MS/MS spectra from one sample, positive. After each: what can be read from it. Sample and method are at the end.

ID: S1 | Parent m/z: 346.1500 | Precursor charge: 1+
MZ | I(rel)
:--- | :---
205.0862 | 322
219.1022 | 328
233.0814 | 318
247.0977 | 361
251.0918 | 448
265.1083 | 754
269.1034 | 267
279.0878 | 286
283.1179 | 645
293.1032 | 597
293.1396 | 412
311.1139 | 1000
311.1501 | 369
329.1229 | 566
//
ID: Likely formula C15H20O8 ([M+NH4]+, ion C15H24NO8+). Confidence 0.99. Elutes at 4.0 min.
Peaks:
205.0862 C12H13O3+
219.1022 C13H15O3+
233.0814 C13H13O4+
247.0977 C14H15O4+ loss of CH9NO4
251.0918 C13H15O5+ loss of C2H9NO3
265.1083 C14H17O5+ loss of CH7NO3
283.1179 C14H19O6+ loss of CH5NO2
293.1032 C15H17O6+ loss of 2 H2O + NH3
311.1139 C15H19O7+ loss of H2O + NH3
329.1229 C15H21O8+ loss of NH3

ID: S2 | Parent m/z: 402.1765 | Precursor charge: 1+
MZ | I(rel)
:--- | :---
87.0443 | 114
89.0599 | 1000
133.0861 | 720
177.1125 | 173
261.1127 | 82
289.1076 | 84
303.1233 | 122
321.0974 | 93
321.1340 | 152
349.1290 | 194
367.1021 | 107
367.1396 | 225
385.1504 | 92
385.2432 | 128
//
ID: Likely formula C18H24O9 ([M+NH4]+, ion C18H28NO9+). Confidence 0.99. Elutes at 4.0 min.
Peaks:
87.0443 C4H7O2+
89.0599 C4H9O2+
133.0861 C6H13O3+
177.1125 C8H17O4+
261.1127 C15H17O4+
289.1076 C16H17O5+
303.1233 C17H19O5+ loss of CH9NO4
321.0974 C16H17O7+ loss of C2H11NO2
321.1340 C17H21O6+ loss of CH7NO3
349.1290 C18H21O7+ loss of 2 H2O + NH3
367.1396 C18H23O8+ loss of H2O + NH3
385.1504 C18H25O9+ loss of NH3

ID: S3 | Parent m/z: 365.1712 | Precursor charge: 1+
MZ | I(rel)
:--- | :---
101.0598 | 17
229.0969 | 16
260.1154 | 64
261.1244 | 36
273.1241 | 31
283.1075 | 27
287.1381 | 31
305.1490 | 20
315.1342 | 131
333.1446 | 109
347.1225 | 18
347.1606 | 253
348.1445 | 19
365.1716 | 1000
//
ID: Likely formula C18H24N2O6 ([M+H]+, ion C18H25N2O6+). Confidence 0.84. Elutes at 4.1 min.
Peaks:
101.0598 C5H9O2+
229.0969 C13H13N2O2+
260.1154 C14H16N2O3+•
261.1244 C14H17N2O3+
273.1241 C15H17N2O3+ loss of C3H8O3
283.1075 C16H15N2O3+ loss of C2H10O3
305.1490 C16H21N2O4+ loss of C2H4O2
315.1342 C17H19N2O4+ loss of CH6O2
333.1446 C17H21N2O5+ loss of CH4O
347.1606 C18H23N2O5+ loss of H2O
348.1445 C18H22NO6+ loss of NH3
365.1716 precursor

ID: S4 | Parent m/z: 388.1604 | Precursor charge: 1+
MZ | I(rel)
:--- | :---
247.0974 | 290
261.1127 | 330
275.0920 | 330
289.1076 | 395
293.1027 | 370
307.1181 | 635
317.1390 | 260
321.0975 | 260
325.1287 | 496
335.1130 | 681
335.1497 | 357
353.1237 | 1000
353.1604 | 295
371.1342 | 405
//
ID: Likely formula C17H22O9 ([M+NH4]+, ion C17H26NO9+). Likely class: Prenol lipids. Confidence 0.97. Elutes at 4.1 min.
Peaks:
247.0974 C14H15O4+
261.1127 C15H17O4+
275.0920 C15H15O5+
289.1076 C16H17O5+ loss of CH9NO4
293.1027 C15H17O6+ loss of C2H9NO3
307.1181 C16H19O6+ loss of CH7NO3
321.0975 C16H17O7+ loss of CH9NO2
325.1287 C16H21O7+ loss of CH5NO2
335.1130 C17H19O7+ loss of 2 H2O + NH3
353.1237 C17H21O8+ loss of H2O + NH3
371.1342 C17H23O9+ loss of NH3

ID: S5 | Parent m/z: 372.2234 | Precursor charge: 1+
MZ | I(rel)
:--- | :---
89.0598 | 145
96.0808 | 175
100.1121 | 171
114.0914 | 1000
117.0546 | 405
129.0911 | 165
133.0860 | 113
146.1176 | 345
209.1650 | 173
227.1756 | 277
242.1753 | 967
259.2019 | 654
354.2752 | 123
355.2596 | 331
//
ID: The ion is C15H34NO9+. Likely class: Carboxylic acids and derivatives. Confidence 0.99. Elutes at 4.2 min.
Peaks:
89.0598 C4H9O2+
117.0546 C5H9O3+
129.0911 C7H13O2+
133.0860 C6H13O3+
242.1753 C13H24NO3+

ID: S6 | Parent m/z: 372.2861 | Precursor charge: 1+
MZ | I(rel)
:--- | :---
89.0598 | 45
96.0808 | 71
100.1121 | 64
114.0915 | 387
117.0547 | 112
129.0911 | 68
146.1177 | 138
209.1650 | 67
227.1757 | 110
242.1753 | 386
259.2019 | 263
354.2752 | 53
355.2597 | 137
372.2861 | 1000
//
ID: Likely formula C19H37N3O4 ([M+H]+, ion C19H38N3O4+). Confidence 0.98. Elutes at 4.2 min.
Peaks:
96.0808 C6H10N+
100.1121 C6H14N+
114.0915 C6H12NO+
117.0547 C5H9O3+
129.0911 C7H13O2+
146.1177 C7H16NO2+
209.1650 C12H21N2O+
227.1757 C12H23N2O2+
242.1753 C13H24NO3+
259.2019 C13H27N2O3+
354.2752 C19H36N3O3+ loss of H2O
355.2597 C19H35N2O4+ loss of NH3
372.2861 precursor
Candidates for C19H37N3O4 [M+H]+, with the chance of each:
COC(=O)CCCCCNC(=O)CCCCCNC(=O)CCCCCN (in silico), p=0.16
other, p=0.84

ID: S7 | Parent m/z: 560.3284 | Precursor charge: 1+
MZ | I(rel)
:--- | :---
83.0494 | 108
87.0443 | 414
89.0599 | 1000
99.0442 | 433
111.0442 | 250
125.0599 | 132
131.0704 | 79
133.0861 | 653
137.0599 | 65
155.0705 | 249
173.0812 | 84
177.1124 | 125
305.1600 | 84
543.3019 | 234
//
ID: Likely formula C24H46O13 ([M+NH4]+, ion C24H50NO13+). Confidence 0.97. Elutes at 4.2 min.
Peaks:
83.0494 C5H7O+
87.0443 C4H7O2+
89.0599 C4H9O2+
99.0442 C5H7O2+
111.0442 C6H7O2+
125.0599 C7H9O2+
131.0704 C6H11O3+
133.0861 C6H13O3+
137.0599 C8H9O2+
155.0705 C8H11O3+
173.0812 C8H13O4+
177.1124 C8H17O4+
305.1600 C14H25O7+
543.3019 C24H47O13+ loss of NH3

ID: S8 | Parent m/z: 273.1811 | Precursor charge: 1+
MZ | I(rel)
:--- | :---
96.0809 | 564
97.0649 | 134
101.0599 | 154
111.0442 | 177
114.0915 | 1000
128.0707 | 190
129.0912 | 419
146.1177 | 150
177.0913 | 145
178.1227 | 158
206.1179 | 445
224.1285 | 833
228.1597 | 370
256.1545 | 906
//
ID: Likely formula C13H24N2O4 ([M+H]+, ion C13H25N2O4+). Confidence 0.93. Elutes at 4.3 min.
Peaks:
96.0809 C6H10N+
97.0649 C6H9O+
101.0599 C5H9O2+
111.0442 C6H7O2+
114.0915 C6H12NO+
128.0707 C6H10NO2+
129.0912 C7H13O2+
146.1177 C7H16NO2+
177.0913 C11H13O2+ loss of C2H12N2O2
178.1227 C11H16NO+ loss of C2H9NO3
206.1179 C12H16NO2+ loss of CH9NO2
224.1285 C12H18NO3+ loss of CH7NO
228.1597 C12H22NO3+ loss of CH3NO
256.1545 C13H22NO4+ loss of NH3
Candidates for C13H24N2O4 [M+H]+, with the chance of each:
COC(=O)CCCCCNC(=O)CCCCC(N)=O (in silico), p=0.19
other, p=0.81

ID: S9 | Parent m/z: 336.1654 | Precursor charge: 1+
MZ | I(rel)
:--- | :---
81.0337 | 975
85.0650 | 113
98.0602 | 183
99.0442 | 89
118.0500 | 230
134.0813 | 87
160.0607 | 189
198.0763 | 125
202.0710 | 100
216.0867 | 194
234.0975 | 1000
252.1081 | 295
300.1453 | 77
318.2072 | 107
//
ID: Likely formula C14H25NO8 ([M+H]+, ion C14H26NO8+). Confidence 0.83. Elutes at 4.3 min.
Peaks:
81.0337 C5H5O+
85.0650 C5H9O+
98.0602 C5H8NO+
99.0442 C5H7O2+
118.0500 C4H8NO3+
134.0813 C5H12NO3+
160.0607 C6H10NO4+
202.0710 C8H12NO5+
216.0867 C9H14NO5+
234.0975 C9H16NO6+
252.1081 C9H18NO7+ loss of C5H8O
300.1453 C14H22NO6+ loss of 2 H2O

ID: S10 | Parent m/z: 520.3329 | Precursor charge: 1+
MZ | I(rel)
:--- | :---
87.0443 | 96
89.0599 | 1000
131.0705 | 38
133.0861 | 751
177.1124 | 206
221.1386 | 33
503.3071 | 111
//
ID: Neutral formula C22H46O12 ([M+NH4]+); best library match undecaethylene glycol, SMILES OCCOCCOCCOCCOCCOCCOCCOCCOCCOCCOCCO. Belongs to Organooxygen compounds. Elutes at 4.3 min.
Peaks:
87.0443 C4H7O2+
89.0599 C4H9O2+ (piece *CCOCCO)
131.0705 C6H11O3+
133.0861 C6H13O3+ (piece *CCOCCOCCO)
177.1124 C8H17O4+ (piece *CCOCCOCCOCCO)
221.1386 C10H21O5+ (piece *CCOCCOCCOCCOCCO)
503.3071 C22H47O12+ loss of NH3

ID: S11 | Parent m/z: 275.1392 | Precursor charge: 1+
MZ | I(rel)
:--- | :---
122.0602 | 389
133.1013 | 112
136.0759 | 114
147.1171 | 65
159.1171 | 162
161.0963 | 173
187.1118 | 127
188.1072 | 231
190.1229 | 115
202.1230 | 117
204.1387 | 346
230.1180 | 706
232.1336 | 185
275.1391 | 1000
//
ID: The ion is C15H19N2O3+. Confidence 1.00. Elutes at 4.3 min.
Peaks:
122.0602 C7H8NO+
133.1013 C10H13+
136.0759 C8H10NO+
147.1171 C11H15+
159.1171 C12H15+
161.0963 C11H13O+
187.1118 C13H15O+ loss of C2H4N2O2
188.1072 C12H14NO+ loss of C3H5NO2
190.1229 C12H16NO+ loss of C3H3NO2
202.1230 C13H16NO+ loss of C2H3NO2
204.1387 C13H18NO+ loss of C2HNO2
230.1180 C14H16NO2+ loss of CH3NO
232.1336 C14H18NO2+ loss of HNCO
275.1391 precursor

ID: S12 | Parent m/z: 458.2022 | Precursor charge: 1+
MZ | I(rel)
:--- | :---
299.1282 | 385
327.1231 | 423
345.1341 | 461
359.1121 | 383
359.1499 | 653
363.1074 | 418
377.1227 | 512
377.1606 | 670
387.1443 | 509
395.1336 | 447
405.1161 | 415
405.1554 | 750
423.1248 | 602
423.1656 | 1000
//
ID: Likely formula C21H28O10 ([M+NH4]+, ion C21H32NO10+). Confidence 0.96. Elutes at 4.4 min.
Peaks:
299.1282 C18H19O4+
327.1231 C19H19O5+
345.1341 C19H21O6+
359.1121 C19H19O7+ loss of C2H13NO3
359.1499 C20H23O6+ loss of CH9NO4
363.1074 C18H19O8+ loss of C3H13NO2
377.1227 C19H21O8+ loss of C2H11NO2
377.1606 C20H25O7+ loss of CH7NO3
387.1443 C21H23O7+ loss of H9NO3
395.1336 C19H23O9+ loss of C2H9NO
405.1554 C21H25O8+ loss of 2 H2O + NH3
423.1656 C21H27O9+ loss of H2O + NH3

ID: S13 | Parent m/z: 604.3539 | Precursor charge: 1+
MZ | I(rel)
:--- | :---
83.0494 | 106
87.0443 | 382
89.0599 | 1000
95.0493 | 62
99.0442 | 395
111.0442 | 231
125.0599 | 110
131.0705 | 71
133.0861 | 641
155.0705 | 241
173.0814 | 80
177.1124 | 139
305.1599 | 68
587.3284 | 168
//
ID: Likely formula C26H50O14 ([M+NH4]+, ion C26H54NO14+). Confidence 0.97. Elutes at 4.4 min.
Peaks:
83.0494 C5H7O+
87.0443 C4H7O2+
89.0599 C4H9O2+
95.0493 C6H7O+
99.0442 C5H7O2+
111.0442 C6H7O2+
125.0599 C7H9O2+
131.0705 C6H11O3+
133.0861 C6H13O3+
155.0705 C8H11O3+
173.0814 C8H13O4+
177.1124 C8H17O4+
305.1599 C14H25O7+
587.3284 C26H51O14+ loss of NH3

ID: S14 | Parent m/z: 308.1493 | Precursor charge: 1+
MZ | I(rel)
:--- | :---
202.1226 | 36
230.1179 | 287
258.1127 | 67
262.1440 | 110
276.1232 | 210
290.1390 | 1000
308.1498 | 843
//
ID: Likely formula C16H21NO5 ([M+H]+, ion C16H22NO5+). Confidence 0.98. Elutes at 4.4 min.
Peaks:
230.1179 C14H16NO2+ loss of C2H6O3
258.1127 C15H16NO3+ loss of CH6O2
262.1440 C15H20NO3+ loss of CH2O2
276.1232 C15H18NO4+ loss of CH4O
290.1390 C16H20NO4+ loss of H2O
308.1498 precursor

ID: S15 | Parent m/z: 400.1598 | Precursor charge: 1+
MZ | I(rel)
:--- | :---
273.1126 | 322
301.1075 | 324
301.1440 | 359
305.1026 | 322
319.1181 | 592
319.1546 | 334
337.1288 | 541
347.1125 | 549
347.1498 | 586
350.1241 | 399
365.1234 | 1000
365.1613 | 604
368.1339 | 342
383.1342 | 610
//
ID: The ion is C18H26NO9+. Confidence 1.00. Elutes at 4.4 min.
Peaks:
273.1126 C16H17O4+
301.1075 C17H17O5+ loss of CH9NO4
305.1026 C16H17O6+ loss of C2H9NO3
319.1181 C17H19O6+ loss of CH7NO3
337.1288 C17H21O7+ loss of CH5NO2
347.1125 C18H19O7+ loss of 2 H2O + NH3
350.1241 C17H20NO7+ loss of CH6O2
365.1234 C18H21O8+ loss of H2O + NH3
368.1339 C17H22NO8+ loss of CH4O
383.1342 C18H23O9+ loss of NH3

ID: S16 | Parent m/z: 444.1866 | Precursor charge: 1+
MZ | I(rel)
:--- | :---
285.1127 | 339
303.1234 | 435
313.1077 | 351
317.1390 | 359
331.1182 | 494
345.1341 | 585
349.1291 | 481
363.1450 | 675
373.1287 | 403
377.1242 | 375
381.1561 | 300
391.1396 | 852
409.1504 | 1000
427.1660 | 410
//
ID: Likely formula C20H26O10 ([M+NH4]+, ion C20H30NO10+). Confidence 0.98. Elutes at 4.4 min.
Peaks:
285.1127 C17H17O4+
303.1234 C17H19O5+
313.1077 C18H17O5+
317.1390 C18H21O5+
331.1182 C18H19O6+
345.1341 C19H21O6+ loss of CH9NO4
349.1291 C18H21O7+ loss of C2H9NO3
363.1450 C19H23O7+ loss of CH7NO3
373.1287 C20H21O7+ loss of H9NO3
377.1242 C19H21O8+ loss of CH9NO2
381.1561 C19H25O8+ loss of CH5NO2
391.1396 C20H23O8+ loss of 2 H2O + NH3
409.1504 C20H25O9+ loss of H2O + NH3

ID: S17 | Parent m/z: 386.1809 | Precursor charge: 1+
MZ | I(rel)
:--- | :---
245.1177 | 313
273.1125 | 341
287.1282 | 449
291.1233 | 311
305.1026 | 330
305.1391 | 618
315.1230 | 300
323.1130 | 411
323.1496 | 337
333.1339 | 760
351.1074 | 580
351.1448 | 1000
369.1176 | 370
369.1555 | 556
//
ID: Likely formula C18H24O8 ([M+NH4]+, ion C18H28NO8+). Confidence 0.97. Elutes at 4.4 min.
Peaks:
245.1177 C15H17O3+
273.1125 C16H17O4+
287.1282 C17H19O4+ loss of CH9NO4
291.1233 C16H19O5+ loss of C2H9NO3
305.1026 C16H17O6+ loss of C2H11NO2
305.1391 C17H21O5+ loss of CH7NO3
315.1230 C18H19O5+ loss of H9NO3
323.1130 C16H19O7+ loss of C2H9NO
323.1496 C17H23O6+ loss of CH5NO2
333.1339 C18H21O6+ loss of 2 H2O + NH3
351.1448 C18H23O7+ loss of H2O + NH3
369.1555 C18H25O8+ loss of NH3

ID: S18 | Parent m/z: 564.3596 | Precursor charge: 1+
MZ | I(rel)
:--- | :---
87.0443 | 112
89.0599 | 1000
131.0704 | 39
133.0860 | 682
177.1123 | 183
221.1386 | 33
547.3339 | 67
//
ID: Putatively dodecaethylene glycol (C24H50O13, [M+NH4]+): OCCOCCOCCOCCOCCOCCOCCOCCOCCOCCOCCOCCO. Belongs to Organooxygen compounds. Elutes at 4.4 min.
Peaks:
87.0443 C4H7O2+
89.0599 C4H9O2+ (piece *CCOCCO)
131.0704 C6H11O3+
133.0860 C6H13O3+ (piece *CCOCCOCCO)
177.1123 C8H17O4+ (piece *CCOCCOCCOCCO)
221.1386 C10H21O5+ (piece *CCOCCOCCOCCOCCO)
547.3339 C24H51O13+ loss of NH3

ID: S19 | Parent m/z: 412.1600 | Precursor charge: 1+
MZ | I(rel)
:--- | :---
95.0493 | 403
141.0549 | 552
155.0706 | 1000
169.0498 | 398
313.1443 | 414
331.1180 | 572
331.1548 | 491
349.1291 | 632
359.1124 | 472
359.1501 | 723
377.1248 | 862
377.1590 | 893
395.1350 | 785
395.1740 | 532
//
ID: The ion is C19H26NO9+. Confidence 0.95. Elutes at 4.4 min.
Peaks:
95.0493 C6H7O+
141.0549 C7H9O3+
155.0706 C8H11O3+
169.0498 C8H9O4+
331.1180 C18H19O6+ loss of CH7NO3
349.1291 C18H21O7+ loss of CH5NO2
359.1124 C19H19O7+ loss of 2 H2O + NH3
377.1248 C19H21O8+ loss of H2O + NH3
395.1350 C19H23O9+ loss of NH3

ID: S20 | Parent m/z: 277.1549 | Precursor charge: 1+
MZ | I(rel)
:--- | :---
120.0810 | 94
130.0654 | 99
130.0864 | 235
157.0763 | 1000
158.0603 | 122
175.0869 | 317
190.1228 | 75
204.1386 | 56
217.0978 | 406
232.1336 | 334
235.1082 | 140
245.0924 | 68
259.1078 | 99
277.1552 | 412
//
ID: Tentative composition C15H21N2O3+. Confidence 0.85. Elutes at 4.5 min.
Peaks:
120.0810 C8H10N+
130.0654 C9H8N+
130.0864 C6H12NO2+
157.0763 C10H9N2+
158.0603 C10H8NO+
175.0869 C10H11N2O+
190.1228 C12H16NO+ loss of C3H5NO2
204.1386 C13H18NO+ loss of C2H3NO2
217.0978 C12H13N2O2+ loss of C3H8O
232.1336 C14H18NO2+ loss of CH3NO
235.1082 C12H15N2O3+ loss of C3H6
277.1552 precursor

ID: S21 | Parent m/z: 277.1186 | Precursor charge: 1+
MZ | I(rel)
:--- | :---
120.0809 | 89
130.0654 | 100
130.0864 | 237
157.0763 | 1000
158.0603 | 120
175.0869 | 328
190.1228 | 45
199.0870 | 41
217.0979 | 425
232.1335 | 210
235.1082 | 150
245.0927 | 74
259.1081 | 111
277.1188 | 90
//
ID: Likely formula C14H16N2O4 ([M+H]+, ion C14H17N2O4+). Confidence 0.88. Elutes at 4.5 min.
Peaks:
120.0809 C8H10N+
130.0654 C9H8N+
130.0864 C6H12NO2+
157.0763 C10H9N2+
158.0603 C10H8NO+
175.0869 C10H11N2O+
190.1228 C12H16NO+ loss of C2HNO3
199.0870 C12H11N2O+ loss of C2H6O3
217.0979 C12H13N2O2+ loss of C2H4O2
235.1082 C12H15N2O3+ loss of C2H2O
245.0927 C13H13N2O3+ loss of CH4O
259.1081 C14H15N2O3+ loss of H2O
277.1188 precursor
Candidates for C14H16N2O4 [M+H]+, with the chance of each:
COC(=O)C1CC2(O)c3ccccc3NC2N1C(C)=O, p=0.14
COC(=O)C(Cc1c(O)[nH]c2ccccc12)NC(C)=O, p=0.05
methyl 2-acetamido-3-(1-hydroxyindol-3-yl)propanoate, COC(=O)C(Cc1cn(O)c2ccccc12)NC(C)=O, p=0.04
other, p=0.77

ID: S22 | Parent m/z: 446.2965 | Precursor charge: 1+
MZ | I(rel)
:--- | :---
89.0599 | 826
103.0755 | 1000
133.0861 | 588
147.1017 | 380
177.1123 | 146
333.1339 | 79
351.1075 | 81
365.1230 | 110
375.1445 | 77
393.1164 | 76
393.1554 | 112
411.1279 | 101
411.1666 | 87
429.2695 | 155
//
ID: Likely formula C19H40O10 ([M+NH4]+, ion C19H44NO10+). Likely class: Organooxygen compounds. Confidence 0.99. Elutes at 4.5 min.
Peaks:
89.0599 C4H9O2+
103.0755 C5H11O2+
133.0861 C6H13O3+
147.1017 C7H15O3+
177.1123 C8H17O4+
429.2695 C19H41O10+ loss of NH3
Candidates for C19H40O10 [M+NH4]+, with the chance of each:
nonaethylene glycol monomethyl ether, COCCOCCOCCOCCOCCOCCOCCOCCOCCO, p=0.25
other, p=0.75

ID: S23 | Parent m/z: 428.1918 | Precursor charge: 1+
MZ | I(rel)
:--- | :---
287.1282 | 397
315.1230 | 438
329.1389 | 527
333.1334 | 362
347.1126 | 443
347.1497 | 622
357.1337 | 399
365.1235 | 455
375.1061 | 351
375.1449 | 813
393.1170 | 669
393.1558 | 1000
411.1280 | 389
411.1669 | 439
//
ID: Likely formula C20H26O9 ([M+NH4]+, ion C20H30NO9+). Confidence 0.99. Elutes at 4.5 min.
Peaks:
287.1282 C17H19O4+
315.1230 C18H19O5+
329.1389 C19H21O5+ loss of CH9NO4
333.1334 C18H21O6+ loss of C2H9NO3
347.1126 C18H19O7+ loss of C2H11NO2
347.1497 C19H23O6+ loss of CH7NO3
357.1337 C20H21O6+ loss of H9NO3
365.1235 C18H21O8+ loss of C2H9NO
375.1449 C20H23O7+ loss of 2 H2O + NH3
393.1558 C20H25O8+ loss of H2O + NH3

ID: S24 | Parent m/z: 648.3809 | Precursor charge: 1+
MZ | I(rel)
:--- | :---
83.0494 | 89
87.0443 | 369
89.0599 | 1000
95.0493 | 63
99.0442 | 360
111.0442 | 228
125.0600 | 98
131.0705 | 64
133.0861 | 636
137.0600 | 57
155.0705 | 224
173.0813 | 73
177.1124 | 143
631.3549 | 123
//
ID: Likely formula C28H54O15 ([M+NH4]+, ion C28H58NO15+). Confidence 0.97. Elutes at 4.5 min.
Peaks:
83.0494 C5H7O+
87.0443 C4H7O2+
89.0599 C4H9O2+
95.0493 C6H7O+
99.0442 C5H7O2+
111.0442 C6H7O2+
125.0600 C7H9O2+
131.0705 C6H11O3+
133.0861 C6H13O3+
137.0600 C8H9O2+
155.0705 C8H11O3+
173.0813 C8H13O4+
177.1124 C8H17O4+
631.3549 C28H55O15+ loss of NH3
Candidates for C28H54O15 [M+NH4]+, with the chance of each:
OCCOCCOCCOCCOCCOCCOC1COC2C(OCCOCCOCCOCCOCCO)COC12 (in silico), p=0.14
other, p=0.86

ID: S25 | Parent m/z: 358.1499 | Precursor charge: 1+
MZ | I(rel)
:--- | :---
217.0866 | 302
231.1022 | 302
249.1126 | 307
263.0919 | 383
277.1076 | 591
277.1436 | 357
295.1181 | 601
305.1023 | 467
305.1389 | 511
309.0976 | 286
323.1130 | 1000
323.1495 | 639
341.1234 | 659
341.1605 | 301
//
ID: Likely formula C16H20O8 ([M+NH4]+, ion C16H24NO8+). Confidence 0.99. Elutes at 4.6 min.
Peaks:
217.0866 C13H13O3+
231.1022 C14H15O3+
249.1126 C14H17O4+
263.0919 C14H15O5+ loss of C2H9NO3
277.1076 C15H17O5+ loss of CH7NO3
295.1181 C15H19O6+ loss of CH5NO2
305.1023 C16H17O6+ loss of 2 H2O + NH3
309.0976 C15H17O7+ loss of CH7NO
323.1130 C16H19O7+ loss of H2O + NH3
341.1234 C16H21O8+ loss of NH3

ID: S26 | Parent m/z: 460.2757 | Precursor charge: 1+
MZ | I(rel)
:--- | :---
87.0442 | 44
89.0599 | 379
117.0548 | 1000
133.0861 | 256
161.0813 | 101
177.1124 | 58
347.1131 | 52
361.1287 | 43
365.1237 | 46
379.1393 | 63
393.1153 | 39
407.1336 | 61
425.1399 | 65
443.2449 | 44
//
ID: Likely formula C19H38O11 ([M+NH4]+, ion C19H42NO11+). Likely class: Carboxylic acids and derivatives. Confidence 0.99. Elutes at 4.6 min.
Peaks:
87.0442 C4H7O2+
89.0599 C4H9O2+
117.0548 C5H9O3+
133.0861 C6H13O3+
161.0813 C7H13O4+
177.1124 C8H17O4+
Candidates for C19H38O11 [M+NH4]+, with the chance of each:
COC(=O)COCCOCCOCCOCCOCCOCCOCCOCCO, p=0.23
O=C(O)CCOCCOCCOCCOCCOCCOCCOCCOCCO, p=0.07
other, p=0.70

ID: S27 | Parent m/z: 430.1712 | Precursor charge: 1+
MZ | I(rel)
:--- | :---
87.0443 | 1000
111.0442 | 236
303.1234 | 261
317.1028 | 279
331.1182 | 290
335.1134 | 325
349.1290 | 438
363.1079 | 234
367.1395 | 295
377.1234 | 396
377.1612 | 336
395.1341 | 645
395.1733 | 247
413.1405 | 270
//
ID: Likely formula C19H24O10 ([M+NH4]+, ion C19H28NO10+). Confidence 0.99. Elutes at 4.6 min.
Peaks:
87.0443 C4H7O2+
111.0442 C6H7O2+
303.1234 C17H19O5+
317.1028 C17H17O6+
331.1182 C18H19O6+ loss of CH9NO4
335.1134 C17H19O7+ loss of C2H9NO3
349.1290 C18H21O7+ loss of CH7NO3
363.1079 C18H19O8+ loss of CH9NO2
367.1395 C18H23O8+ loss of CH5NO2
377.1234 C19H21O8+ loss of 2 H2O + NH3
395.1341 C19H23O9+ loss of H2O + NH3

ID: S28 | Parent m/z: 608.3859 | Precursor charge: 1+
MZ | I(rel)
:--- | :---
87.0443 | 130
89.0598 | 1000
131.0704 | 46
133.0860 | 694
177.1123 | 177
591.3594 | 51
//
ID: Level 3: C26H54O14 | [M+NH4]+ | HO-PEG13-OH or isomer | OCCOCCOCCOCCOCCOCCOCCOCCOCCOCCOCCOCCOCCO. Elutes at 4.6 min.
Peaks:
87.0443 C4H7O2+
89.0598 C4H9O2+
133.0860 C6H13O3+
177.1123 C8H17O4+

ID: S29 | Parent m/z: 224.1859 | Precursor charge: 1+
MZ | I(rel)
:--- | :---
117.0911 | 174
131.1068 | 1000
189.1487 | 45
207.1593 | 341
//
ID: Likely formula C10H22O4 ([M+NH4]+, ion C10H26NO4+). Likely class: Organooxygen compounds. Confidence 0.99. Elutes at 4.6 min.
Peaks:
117.0911 C6H13O2+
131.1068 C7H15O2+ loss of C3H11NO2
189.1487 C10H21O3+ loss of H2O + NH3
207.1593 C10H23O4+ loss of NH3
Candidates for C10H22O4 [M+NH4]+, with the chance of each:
COCC(C)OCC(C)OCC(C)O, p=0.08
3-[3-(3-methoxypropoxy)propoxy]propan-1-ol, COCCCOCCCOCCCO, p=0.07
1-[1-(2-methoxypropoxy)propan-2-yloxy]propan-2-ol, COC(C)COCC(C)OCC(C)O, p=0.07
1-[2-(2-methoxypropoxy)propoxy]propan-2-ol, COC(C)COC(C)COCC(C)O, p=0.03
other, p=0.75

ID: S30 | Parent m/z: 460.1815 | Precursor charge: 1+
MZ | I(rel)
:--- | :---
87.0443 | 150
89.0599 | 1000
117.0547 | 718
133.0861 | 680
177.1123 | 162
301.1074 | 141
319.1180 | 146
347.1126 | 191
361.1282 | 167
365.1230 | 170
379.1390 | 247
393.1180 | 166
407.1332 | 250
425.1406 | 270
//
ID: Likely formula C20H26O11 ([M+NH4]+, ion C20H30NO11+). Confidence 0.76. Elutes at 4.7 min.
Peaks:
87.0443 C4H7O2+
89.0599 C4H9O2+
117.0547 C5H9O3+
133.0861 C6H13O3+
177.1123 C8H17O4+
301.1074 C17H17O5+
319.1180 C17H19O6+
347.1126 C18H19O7+
361.1282 C19H21O7+ loss of CH9NO4
365.1230 C18H21O8+ loss of C2H9NO3
379.1390 C19H23O8+ loss of CH7NO3
393.1180 C19H21O9+ loss of CH9NO2
407.1332 C20H23O9+ loss of 2 H2O + NH3

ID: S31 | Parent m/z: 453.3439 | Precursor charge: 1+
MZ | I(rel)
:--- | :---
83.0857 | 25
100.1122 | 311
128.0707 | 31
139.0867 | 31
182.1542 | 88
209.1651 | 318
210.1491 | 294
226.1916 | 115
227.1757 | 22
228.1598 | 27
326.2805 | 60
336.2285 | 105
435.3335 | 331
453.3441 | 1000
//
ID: The ion is C24H45N4O4+. Confidence 1.00. Elutes at 4.7 min.
Peaks:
83.0857 C6H11+
100.1122 C6H14N+
128.0707 C6H10NO2+
139.0867 C7H11N2O+
182.1542 C11H20NO+
209.1651 C12H21N2O+
210.1491 C12H20NO2+
226.1916 C12H24N3O+
227.1757 C12H23N2O2+
228.1598 C12H22NO3+
326.2805 C18H36N3O2+
336.2285 C18H30N3O3+
435.3335 C24H43N4O3+ loss of H2O
453.3441 precursor

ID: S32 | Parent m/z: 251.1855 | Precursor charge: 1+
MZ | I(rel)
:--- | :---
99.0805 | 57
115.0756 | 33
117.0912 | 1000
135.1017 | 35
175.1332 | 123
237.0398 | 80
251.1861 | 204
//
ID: Likely formula C12H26O5 ([M+H]+, ion C12H27O5+). Likely class: Organooxygen compounds. Confidence 0.98. Elutes at 4.7 min.
Peaks:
99.0805 C6H11O+
117.0912 C6H13O2+
175.1332 C9H19O3+ loss of C3H8O2
251.1861 precursor

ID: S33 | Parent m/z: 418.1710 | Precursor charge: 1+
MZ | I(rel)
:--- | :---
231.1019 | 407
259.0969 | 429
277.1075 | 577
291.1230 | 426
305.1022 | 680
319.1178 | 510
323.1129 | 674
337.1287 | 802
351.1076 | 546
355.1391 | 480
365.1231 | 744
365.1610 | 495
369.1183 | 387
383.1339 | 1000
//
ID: The ion is C18H28NO10+. Confidence 0.99. Elutes at 4.7 min.
Peaks:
259.0969 C15H15O4+
277.1075 C15H17O5+
291.1230 C16H19O5+
305.1022 C16H17O6+
319.1178 C17H19O6+ loss of CH9NO4
323.1129 C16H19O7+ loss of C2H9NO3
337.1287 C17H21O7+ loss of CH7NO3
351.1076 C17H19O8+ loss of CH9NO2
355.1391 C17H23O8+ loss of CH5NO2
365.1231 C18H21O8+ loss of 2 H2O + NH3
369.1183 C17H21O9+ loss of CH7NO
383.1339 C18H23O9+ loss of H2O + NH3

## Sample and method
Source given for the study: environmental samples
MS platform: Q Exactive
Study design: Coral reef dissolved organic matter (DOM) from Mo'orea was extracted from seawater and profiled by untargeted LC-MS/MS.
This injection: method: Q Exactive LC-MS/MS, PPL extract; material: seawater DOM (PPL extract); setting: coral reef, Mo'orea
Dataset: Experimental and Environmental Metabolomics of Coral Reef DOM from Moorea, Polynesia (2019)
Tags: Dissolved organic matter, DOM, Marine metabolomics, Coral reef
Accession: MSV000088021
